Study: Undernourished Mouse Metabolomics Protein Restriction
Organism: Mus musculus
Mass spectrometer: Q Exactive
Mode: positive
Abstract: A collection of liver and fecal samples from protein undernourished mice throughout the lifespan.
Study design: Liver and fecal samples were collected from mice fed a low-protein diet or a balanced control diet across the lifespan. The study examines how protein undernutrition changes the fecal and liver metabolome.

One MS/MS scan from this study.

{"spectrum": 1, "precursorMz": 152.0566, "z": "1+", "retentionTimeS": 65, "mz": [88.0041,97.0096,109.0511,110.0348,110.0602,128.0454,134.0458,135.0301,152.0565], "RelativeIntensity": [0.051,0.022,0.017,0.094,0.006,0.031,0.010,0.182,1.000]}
[M+H]+, C5H5N5O, Nc1nc(O)c2[nH]cnc2n1, guanine [level 2].
Peak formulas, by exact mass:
- m/z 152.0565 C5H6N5O+ (precursor)
- m/z 135.0301 C5H3N4O+
- m/z 134.0458 C5H4N5+
- m/z 110.0348 C4H4N3O+
- m/z 109.0511 C4H5N4+
